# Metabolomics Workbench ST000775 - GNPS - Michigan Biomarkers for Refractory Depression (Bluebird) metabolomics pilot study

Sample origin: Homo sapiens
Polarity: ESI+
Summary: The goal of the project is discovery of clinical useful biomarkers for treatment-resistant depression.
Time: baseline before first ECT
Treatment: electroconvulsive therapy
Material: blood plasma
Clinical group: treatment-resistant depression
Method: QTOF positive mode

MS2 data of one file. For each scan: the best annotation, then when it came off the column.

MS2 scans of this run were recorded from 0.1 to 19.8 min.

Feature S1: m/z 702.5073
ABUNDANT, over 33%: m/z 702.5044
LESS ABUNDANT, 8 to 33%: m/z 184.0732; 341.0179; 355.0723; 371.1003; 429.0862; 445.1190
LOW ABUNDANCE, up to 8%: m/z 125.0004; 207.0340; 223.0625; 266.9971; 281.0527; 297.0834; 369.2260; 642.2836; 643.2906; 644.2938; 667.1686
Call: Fragments are those of a phosphatidylcholine. Mass fits PC 30:2, C38H72NO8P, as [M+H]+. Observed at 4.95 min.
Assigned peaks: 184.0732 C5H15NO4P+; 702.5044 C38H73NO8P+ precursor

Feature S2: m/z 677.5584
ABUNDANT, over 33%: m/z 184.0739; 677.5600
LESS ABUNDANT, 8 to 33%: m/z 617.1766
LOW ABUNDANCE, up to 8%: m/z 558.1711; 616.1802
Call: Lipid: SM 32:0;O2 (C37H77N2O6P, [M+H]+). Observed at 5.48 min.
Assigned peaks: 184.0739 C5H15NO4P+; 677.5600 C37H78N2O6P+ precursor

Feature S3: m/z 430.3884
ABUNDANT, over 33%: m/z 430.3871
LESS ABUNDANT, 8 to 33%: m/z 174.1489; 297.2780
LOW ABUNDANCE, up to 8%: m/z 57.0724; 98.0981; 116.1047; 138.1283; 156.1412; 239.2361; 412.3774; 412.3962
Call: Ion C25H52NO4+, likely [M+H]+ of C25H51NO4; structure open. Likely class: Fatty Acyls. (p = 0.98). Observed at 4.16 min.
Ranked candidates for C25H51NO4 [M+H]+: CCCCCCCCCCCCCCCC(=O)OC(C)CN(CC(C)O)CC(C)O (in silico): 17%; other: 83%
Assigned peaks: 138.1283 C9H16N+; 174.1489 C9H20NO2+; 239.2361 C16H31O+ loss of C9H21NO3; 297.2780 C19H37O2+ loss of C6H15NO2; 412.3774 C25H50NO3+ loss of H2O; 430.3871 C25H52NO4+ precursor

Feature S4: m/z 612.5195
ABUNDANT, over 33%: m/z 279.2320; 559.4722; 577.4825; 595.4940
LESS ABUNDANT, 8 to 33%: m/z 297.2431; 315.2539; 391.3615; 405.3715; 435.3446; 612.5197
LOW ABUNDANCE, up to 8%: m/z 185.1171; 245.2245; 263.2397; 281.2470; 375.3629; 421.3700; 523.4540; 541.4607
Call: Ion C36H70NO6+, likely [M+NH4]+ of C36H66O6; structure open. (p = 0.86). Observed at 2.58 min.
Assigned peaks: 263.2397 C18H31O+; 279.2320 C18H31O2+; 297.2431 C18H33O3+; 315.2539 C18H35O4+; 405.3715 C27H49O2+; 421.3700 C27H49O3+ loss of C9H21NO3; 541.4607 C36H61O3+ loss of H9NO3; 559.4722 C36H63O4+ loss of 2 H2O + NH3; 577.4825 C36H65O5+ loss of H2O + NH3; 595.4940 C36H67O6+ loss of NH3; 612.5197 C36H70NO6+ precursor

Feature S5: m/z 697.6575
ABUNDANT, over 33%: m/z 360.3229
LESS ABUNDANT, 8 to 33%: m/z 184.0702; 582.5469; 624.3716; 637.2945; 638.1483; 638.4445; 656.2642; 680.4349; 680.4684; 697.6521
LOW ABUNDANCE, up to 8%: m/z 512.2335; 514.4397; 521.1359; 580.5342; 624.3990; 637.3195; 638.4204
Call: [2M+Na]+ of FA 22:1 amide, C22H43NO. Another ion of the same compound would help confirm this. (p = 0.93). Observed at 4.68 min.
Assigned peaks: 360.3229 C22H43NNaO+

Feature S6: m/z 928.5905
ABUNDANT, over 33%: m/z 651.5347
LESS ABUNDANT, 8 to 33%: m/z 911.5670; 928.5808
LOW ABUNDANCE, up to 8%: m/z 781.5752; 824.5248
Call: PI 40:6, C49H83O13P, [M+NH4]+; phosphatidylinositol by its class-specific fragments. Only the total of carbons and double bonds is known. Observed at 5.89 min.
Assigned peaks: 824.5248 C48H75NO8P+ loss of CH12O5; 911.5670 C49H84O13P+ loss of NH3

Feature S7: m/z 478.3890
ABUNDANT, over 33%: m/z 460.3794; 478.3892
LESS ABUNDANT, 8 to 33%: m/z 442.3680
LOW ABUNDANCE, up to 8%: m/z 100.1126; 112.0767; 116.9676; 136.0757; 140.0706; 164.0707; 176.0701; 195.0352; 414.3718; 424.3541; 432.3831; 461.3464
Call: Ion formula C29H52NO4+; adduct and structure open. (p = 0.99). Observed at 3.45 min.
Assigned peaks: 100.1126 C6H14N+; 112.0767 C6H10NO+; 140.0706 C7H10NO2+; 164.0707 C9H10NO2+; 176.0701 C10H10NO2+; 442.3680 C29H48NO2+ loss of 2 H2O; 460.3794 C29H50NO3+ loss of H2O; 478.3892 C29H52NO4+ precursor

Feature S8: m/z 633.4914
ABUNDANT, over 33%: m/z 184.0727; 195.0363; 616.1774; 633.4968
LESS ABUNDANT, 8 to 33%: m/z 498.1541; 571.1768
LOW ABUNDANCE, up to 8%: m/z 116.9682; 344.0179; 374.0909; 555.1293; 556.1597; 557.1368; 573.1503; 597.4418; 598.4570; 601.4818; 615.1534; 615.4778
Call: Fragments are those of a sphingomyelin. Mass fits SM 29:1;O2, C34H69N2O6P, as [M+H]+. Observed at 4.03 min.
Assigned peaks: 184.0727 C5H15NO4P+; 633.4968 C34H70N2O6P+ precursor

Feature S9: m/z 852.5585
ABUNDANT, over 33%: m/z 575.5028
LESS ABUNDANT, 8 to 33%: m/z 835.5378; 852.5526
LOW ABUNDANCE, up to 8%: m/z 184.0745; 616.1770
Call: [M+NH4]+ of PI 34:2, C43H79O13P (rule-based lipid annotation). Sum composition; the individual chains are not resolved. Observed at 5.33 min.
Assigned peaks: 575.5028 C37H67O4+; 835.5378 C43H80O13P+ loss of NH3; 852.5526 C43H83NO13P+ precursor

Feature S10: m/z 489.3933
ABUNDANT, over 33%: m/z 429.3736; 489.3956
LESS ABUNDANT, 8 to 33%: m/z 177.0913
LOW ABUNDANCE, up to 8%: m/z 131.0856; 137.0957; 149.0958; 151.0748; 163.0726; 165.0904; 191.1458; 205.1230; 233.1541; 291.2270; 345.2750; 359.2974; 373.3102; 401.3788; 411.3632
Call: Ion formula C31H53O4+; adduct and structure open. (p = 0.98). Observed at 5.81 min.
Assigned peaks: 131.0856 C10H11+; 137.0957 C9H13O+; 149.0958 C10H13O+; 177.0913 C11H13O2+; 233.1541 C15H21O2+; 373.3102 C25H41O2+ loss of C6H12O2; 401.3788 C28H49O+ loss of C3H4O3; 411.3632 C29H47O+ loss of C2H6O3; 429.3736 C29H49O2+ loss of C2H4O2; 489.3956 C31H53O4+ precursor

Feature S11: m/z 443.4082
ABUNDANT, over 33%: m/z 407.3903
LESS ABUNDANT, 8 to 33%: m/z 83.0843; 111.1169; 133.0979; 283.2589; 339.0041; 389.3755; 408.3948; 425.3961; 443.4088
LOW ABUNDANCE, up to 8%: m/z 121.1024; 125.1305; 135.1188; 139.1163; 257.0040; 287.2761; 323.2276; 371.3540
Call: Ion formula C27H55O4+; adduct and structure open. (p = 0.94). Observed at 3.09 min.
Assigned peaks: 111.1169 C8H15+; 121.1024 C9H13+; 371.3540 C23H47O3+ loss of C4H8O; 407.3903 C27H51O2+ loss of 2 H2O; 443.4088 C27H55O4+ precursor

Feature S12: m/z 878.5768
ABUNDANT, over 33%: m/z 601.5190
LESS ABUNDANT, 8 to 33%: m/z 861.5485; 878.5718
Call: Ion C45H85NO13P+, likely [M+NH4]+ of C45H81O13P; structure open. Likely class: Glycerophospholipids. (p = 0.95). Observed at 5.51 min.
Assigned peaks: 601.5190 C39H69O4+; 861.5485 C45H82O13P+ loss of NH3; 878.5718 C45H85NO13P+ precursor
